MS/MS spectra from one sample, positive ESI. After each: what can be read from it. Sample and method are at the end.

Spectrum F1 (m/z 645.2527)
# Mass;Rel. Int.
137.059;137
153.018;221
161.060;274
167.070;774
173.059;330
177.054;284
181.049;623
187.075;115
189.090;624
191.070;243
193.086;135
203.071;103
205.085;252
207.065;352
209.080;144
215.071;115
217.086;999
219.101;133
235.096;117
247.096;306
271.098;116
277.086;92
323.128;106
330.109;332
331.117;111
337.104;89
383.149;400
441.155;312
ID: Likely formula C33H40O13 ([M+H]+, ion C33H41O13+). Class: Furanoid lignans. RT 563 s.

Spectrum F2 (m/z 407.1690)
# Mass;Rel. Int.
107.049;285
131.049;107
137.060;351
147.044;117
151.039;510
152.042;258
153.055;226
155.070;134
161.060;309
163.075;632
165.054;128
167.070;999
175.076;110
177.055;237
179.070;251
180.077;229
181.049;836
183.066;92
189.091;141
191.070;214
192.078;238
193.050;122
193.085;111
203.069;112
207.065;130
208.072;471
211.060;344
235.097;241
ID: Likely formula C21H26O8 ([M+H]+, ion C21H27O8+). RT 563 s.

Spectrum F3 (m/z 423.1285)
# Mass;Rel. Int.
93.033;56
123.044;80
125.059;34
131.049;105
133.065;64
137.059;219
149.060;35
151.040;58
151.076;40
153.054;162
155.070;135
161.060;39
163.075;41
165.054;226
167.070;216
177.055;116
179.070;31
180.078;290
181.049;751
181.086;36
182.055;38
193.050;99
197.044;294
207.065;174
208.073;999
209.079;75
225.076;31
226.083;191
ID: Likely formula C20H22O10 ([M+H]+, ion C20H23O10+). RT 564 s.
Possible structures for C20H22O10 [M+H]+ (probability): COc1cc(C(=O)C(CO)Oc2c(OC)cc(C(=O)O)cc2OC)cc(OC)c1O (47%); something else (53%)

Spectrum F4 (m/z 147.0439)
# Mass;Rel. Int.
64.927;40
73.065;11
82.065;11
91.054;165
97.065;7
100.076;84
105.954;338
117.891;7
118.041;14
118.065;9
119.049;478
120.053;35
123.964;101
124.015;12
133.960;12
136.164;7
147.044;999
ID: The ion is C9H7O2+. Possibly formed in the source. RT 564 s.

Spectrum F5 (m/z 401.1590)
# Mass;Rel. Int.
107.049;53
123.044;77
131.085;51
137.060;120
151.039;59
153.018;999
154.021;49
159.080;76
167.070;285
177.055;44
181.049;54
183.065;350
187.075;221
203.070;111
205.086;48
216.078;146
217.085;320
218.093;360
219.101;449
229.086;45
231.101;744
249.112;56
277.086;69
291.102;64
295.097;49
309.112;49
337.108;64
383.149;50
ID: The ion is C22H25O7+. RT 565 s.
Possible structures for C22H26O8 [M+H-H2O]+ (probability): COc1cc2c(c(OC)c1O)C1c3c(cc(OC)c(O)c3OC)OCC(C2)C1CO (7%); syringaresinol, COc1cc(C2OCC3C(c4cc(OC)c(O)c(OC)c4)OCC23)cc(OC)c1O (5%); something else (88%)

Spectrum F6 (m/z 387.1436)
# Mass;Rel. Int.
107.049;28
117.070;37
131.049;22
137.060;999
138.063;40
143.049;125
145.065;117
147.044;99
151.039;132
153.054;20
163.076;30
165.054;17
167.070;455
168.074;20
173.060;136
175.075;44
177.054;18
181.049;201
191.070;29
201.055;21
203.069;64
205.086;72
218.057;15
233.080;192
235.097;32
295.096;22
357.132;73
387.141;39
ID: The ion is C21H23O7+. RT 566 s.

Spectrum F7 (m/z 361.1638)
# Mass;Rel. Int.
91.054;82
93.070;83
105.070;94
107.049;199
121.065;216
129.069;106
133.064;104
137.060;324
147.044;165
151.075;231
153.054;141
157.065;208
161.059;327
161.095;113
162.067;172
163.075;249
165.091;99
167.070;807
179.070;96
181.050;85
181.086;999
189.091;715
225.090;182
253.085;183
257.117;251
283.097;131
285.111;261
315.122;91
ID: The ion is C20H25O6+. RT 566 s.

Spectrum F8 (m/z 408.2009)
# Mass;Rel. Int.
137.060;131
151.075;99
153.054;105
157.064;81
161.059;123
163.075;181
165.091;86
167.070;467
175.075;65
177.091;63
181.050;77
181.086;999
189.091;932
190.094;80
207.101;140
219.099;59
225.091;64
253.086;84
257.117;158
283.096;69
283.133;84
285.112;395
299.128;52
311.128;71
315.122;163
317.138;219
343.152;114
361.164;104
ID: Likely formula C21H26O7 ([M+NH4]+, ion C21H30NO7+). RT 567 s.

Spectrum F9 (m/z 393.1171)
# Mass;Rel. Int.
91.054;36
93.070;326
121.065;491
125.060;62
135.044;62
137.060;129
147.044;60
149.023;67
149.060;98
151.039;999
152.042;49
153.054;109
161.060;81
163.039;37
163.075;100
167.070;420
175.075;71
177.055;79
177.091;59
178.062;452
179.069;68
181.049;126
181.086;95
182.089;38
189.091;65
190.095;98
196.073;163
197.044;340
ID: Likely formula C19H20O9 ([M+H]+, ion C19H21O9+). RT 568 s.
Possible structures for C19H20O9 [M+H]+ (probability): COc1cc(C(=O)C(CO)Oc2c(OC)cc(C(=O)O)cc2OC)ccc1O (in silico) (18%); something else (82%)

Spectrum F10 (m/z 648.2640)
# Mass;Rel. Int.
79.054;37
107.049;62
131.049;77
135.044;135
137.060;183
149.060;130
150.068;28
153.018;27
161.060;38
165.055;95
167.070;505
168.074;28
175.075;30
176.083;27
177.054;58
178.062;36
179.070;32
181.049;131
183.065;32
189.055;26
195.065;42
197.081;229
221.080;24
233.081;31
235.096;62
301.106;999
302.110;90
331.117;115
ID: Likely formula C32H38O13 ([M+NH4]+, ion C32H42NO13+). RT 569 s.

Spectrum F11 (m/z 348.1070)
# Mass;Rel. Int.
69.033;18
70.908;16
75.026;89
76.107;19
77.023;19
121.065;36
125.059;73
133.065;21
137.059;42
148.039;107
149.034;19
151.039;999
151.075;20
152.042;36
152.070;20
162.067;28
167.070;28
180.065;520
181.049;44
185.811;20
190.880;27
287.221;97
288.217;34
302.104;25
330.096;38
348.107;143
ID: Likely formula C17H17NO7 ([M+H]+, ion C17H18NO7+). RT 570 s.

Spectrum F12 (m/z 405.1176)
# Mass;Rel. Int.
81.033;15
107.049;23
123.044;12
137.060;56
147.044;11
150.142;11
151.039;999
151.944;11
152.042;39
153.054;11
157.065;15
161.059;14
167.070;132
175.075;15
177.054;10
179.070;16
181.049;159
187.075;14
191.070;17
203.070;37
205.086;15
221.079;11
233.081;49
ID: Likely formula C20H20O9 ([M+H]+, ion C20H21O9+). RT 570 s.

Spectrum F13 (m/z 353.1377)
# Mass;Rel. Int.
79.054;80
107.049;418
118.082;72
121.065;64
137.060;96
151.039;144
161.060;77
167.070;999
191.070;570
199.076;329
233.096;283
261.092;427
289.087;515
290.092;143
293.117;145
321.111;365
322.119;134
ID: The ion is C21H21O5+. RT 571 s.

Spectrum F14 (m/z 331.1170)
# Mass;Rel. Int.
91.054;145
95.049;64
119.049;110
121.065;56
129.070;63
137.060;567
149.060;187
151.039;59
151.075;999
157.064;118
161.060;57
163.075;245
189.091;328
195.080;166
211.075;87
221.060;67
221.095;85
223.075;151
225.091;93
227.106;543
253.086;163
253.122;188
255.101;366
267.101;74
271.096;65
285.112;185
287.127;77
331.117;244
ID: Tentative composition C18H19O6+. RT 571 s.

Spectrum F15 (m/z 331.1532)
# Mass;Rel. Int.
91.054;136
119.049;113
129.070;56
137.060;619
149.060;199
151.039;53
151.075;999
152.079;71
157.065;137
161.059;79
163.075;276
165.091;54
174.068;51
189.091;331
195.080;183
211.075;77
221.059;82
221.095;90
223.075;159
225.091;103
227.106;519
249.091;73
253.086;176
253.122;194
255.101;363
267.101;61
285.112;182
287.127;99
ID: Likely formula C19H22O5 ([M+H]+, ion C19H23O5+). RT 571 s.

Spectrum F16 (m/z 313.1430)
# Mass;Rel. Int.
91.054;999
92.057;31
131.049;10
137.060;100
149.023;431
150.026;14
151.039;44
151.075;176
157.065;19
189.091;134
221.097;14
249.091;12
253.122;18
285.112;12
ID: The ion is C19H21O4+. Class: Benzene and substituted derivatives. RT 572 s.

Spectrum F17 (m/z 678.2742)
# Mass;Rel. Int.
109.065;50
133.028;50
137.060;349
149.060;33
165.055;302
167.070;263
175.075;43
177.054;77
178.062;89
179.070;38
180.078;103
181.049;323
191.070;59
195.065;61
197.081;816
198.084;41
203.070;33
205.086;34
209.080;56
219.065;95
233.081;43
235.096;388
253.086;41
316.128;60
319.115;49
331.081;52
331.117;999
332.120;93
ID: Likely formula C33H40O14 ([M+NH4]+, ion C33H44NO14+). Class: Furanoid lignans. RT 572 s.

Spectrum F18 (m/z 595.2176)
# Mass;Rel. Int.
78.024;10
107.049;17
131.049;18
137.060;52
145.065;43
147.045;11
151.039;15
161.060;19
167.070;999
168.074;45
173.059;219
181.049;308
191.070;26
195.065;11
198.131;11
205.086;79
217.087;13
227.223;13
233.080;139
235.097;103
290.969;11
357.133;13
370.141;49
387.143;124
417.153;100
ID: The ion is C32H35O11+. Class: Furanoid lignans. RT 572 s.

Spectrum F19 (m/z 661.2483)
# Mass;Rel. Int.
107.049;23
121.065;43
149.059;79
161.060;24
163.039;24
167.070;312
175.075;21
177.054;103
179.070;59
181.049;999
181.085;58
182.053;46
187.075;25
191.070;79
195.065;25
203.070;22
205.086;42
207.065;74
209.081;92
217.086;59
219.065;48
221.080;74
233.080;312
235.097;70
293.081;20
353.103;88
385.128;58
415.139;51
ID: The ion is C33H41O14+. Class: Furanoid lignans. RT 573 s.

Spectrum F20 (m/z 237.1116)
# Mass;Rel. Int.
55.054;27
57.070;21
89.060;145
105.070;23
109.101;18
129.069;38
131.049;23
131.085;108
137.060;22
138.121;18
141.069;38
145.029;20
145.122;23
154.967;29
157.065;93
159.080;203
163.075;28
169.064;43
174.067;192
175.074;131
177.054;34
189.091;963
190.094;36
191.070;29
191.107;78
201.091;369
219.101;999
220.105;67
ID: Likely formula C13H16O4 ([M+H]+, ion C13H17O4+). RT 573 s.
Possible structures for C13H16O4 [M+H]+ (probability): COc1cc(C2OCC3COCC32)ccc1O (16%); COc1cc(C23COCC2COC3)ccc1O (11%); something else (73%)

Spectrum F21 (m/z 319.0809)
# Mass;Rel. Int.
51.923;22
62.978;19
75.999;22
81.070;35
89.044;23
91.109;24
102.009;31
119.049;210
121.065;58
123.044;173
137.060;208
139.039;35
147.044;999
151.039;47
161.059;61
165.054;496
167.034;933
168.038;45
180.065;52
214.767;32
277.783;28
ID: Likely formula C16H14O7 ([M+H]+, ion C16H15O7+). Class: Flavonoids. RT 573 s.
Possible structures for C16H14O7 [M+H]+ (probability): O=Cc1c(O)cc(O)c2c1OC(c1ccc(O)c(O)c1)C(O)C2 (20%); O=Cc1c(O)cc2c(c1O)CC(O)C(c1ccc(O)c(O)c1)O2 (18%); Oc1ccc(C2Oc3cc4c(c(O)c3CC2O)OCO4)cc1O (in silico) (6%); something else (56%)

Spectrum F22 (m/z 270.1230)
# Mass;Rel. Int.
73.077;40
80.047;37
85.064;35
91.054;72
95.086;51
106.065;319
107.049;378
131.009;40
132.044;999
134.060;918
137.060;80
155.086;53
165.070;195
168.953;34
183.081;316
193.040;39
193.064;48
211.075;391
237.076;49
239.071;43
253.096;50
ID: Tentative composition C15H16N3O2+. RT 573 s.
Possible structures for C15H12N2O2 [M+NH4]+ (probability): N-[4-[(4-isocyanatophenyl)methyl]phenyl]formamide, O=C=Nc1ccc(Cc2ccc(NC=O)cc2)cc1 (14%); something else (86%)

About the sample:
Listed for the study as a whole: Bacteria, Fungi
Acquired on: Q Exactive Plus
Preparation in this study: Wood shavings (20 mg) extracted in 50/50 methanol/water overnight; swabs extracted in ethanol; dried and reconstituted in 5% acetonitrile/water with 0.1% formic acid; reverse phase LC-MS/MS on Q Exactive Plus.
Sample metadata: material: wood shavings extract; extract: 50% methanol soak; method: reverse phase LC-MS/MS, Q Exactive Plus
Data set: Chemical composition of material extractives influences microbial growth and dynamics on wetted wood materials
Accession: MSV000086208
